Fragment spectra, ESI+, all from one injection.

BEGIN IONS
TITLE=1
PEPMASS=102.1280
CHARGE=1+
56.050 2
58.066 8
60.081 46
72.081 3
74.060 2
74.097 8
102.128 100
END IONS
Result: Ion formula C6H16N+; adduct and structure open. Class: Organonitrogen compounds. It comes off at 1.5 min. CE 57.
Annotated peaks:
- 102.128 = precursor
- 74.097 = C4H12N+ (loss of C2H4)
- 72.081 = C4H10N+ (loss of C2H6)
- 60.081 = C3H10N+ (loss of C3H6)
- 58.066 = C3H8N+ (loss of C3H8)

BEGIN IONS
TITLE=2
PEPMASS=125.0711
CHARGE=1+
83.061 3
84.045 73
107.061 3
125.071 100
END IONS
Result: Ion formula C6H9N2O+; adduct and structure open. It comes off at 1.4 min. CE 57.
Annotated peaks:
- 125.071 = precursor
- 107.061 = C6H7N2+ (loss of H2O)
- 84.045 = C4H6NO+ (loss of C2H3N)
- 83.061 = C4H7N2+ (loss of C2H2O)

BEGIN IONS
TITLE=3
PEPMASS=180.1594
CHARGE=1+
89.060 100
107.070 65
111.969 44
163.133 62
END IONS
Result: Ion formula C8H22NO3+; adduct and structure open. It comes off at 1.5 min. CE 57.
Annotated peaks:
- 163.133 = C8H19O3+ (loss of NH3)
- 107.070 = C4H11O3+ (loss of C4H11N)
- 89.060 = C4H9O2+ (loss of C4H13NO)

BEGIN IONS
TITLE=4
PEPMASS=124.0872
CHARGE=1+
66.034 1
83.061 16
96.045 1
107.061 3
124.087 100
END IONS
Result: Ion formula C6H10N3+; adduct and structure open. It comes off at 1.5 min. CE 57.
Annotated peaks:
- 124.087 = precursor
- 107.061 = C6H7N2+ (loss of NH3)
- 83.061 = C4H7N2+ (loss of C2H3N)
- 66.034 = C4H4N+ (loss of C2H6N2)

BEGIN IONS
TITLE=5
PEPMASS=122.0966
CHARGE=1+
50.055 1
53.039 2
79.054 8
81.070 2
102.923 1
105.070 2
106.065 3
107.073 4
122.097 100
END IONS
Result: Ion formula C8H12N+; adduct and structure open. Class: Pyridines and derivatives. It comes off at 1.5 min. CE 57.
Annotated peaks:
- 122.097 = precursor
- 107.073 = C7H9N+•
- 106.065 = C7H8N+ (loss of CH4)
- 105.070 = C8H9+ (loss of NH3)
- 81.070 = C6H9+ (loss of C2H3N)
- 79.054 = C6H7+ (loss of C2H5N)
- 53.039 = C4H5+ (loss of C4H7N)

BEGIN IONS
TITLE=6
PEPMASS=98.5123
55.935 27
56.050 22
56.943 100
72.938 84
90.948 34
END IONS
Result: No annotation. It comes off at 1.5 min. CE 57.

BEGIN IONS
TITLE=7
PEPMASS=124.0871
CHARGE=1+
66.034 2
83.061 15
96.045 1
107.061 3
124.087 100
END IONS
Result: Ion formula C6H10N3+; adduct and structure open. It comes off at 1.4 min. CE 57.
Annotated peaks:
- 124.087 = precursor
- 107.061 = C6H7N2+ (loss of NH3)
- 83.061 = C4H7N2+ (loss of C2H3N)
- 66.034 = C4H4N+ (loss of C2H6N2)

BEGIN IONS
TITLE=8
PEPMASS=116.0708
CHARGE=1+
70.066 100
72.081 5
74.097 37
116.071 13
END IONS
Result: Best structure, with high confidence: Proline, O=C(O)C1CCCN1 (C5H9NO2, [M+H]+). Class: Carboxylic acids and derivatives. It comes off at 1.5 min. CE 57.
Annotated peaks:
- 116.071 = precursor
- 72.081 = C4H10N+ (loss of CO2)
- 70.066 = C4H8N+ pyrrolinium (proline/pyrrolidine immonium)
Structure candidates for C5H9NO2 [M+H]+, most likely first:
- Proline, O=C(O)C1CCCN1 93%
- other 7%

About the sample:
Acquired on: Thermo Q Exactive HF hybrid Orbitrap
Run details: run type: blank
Study: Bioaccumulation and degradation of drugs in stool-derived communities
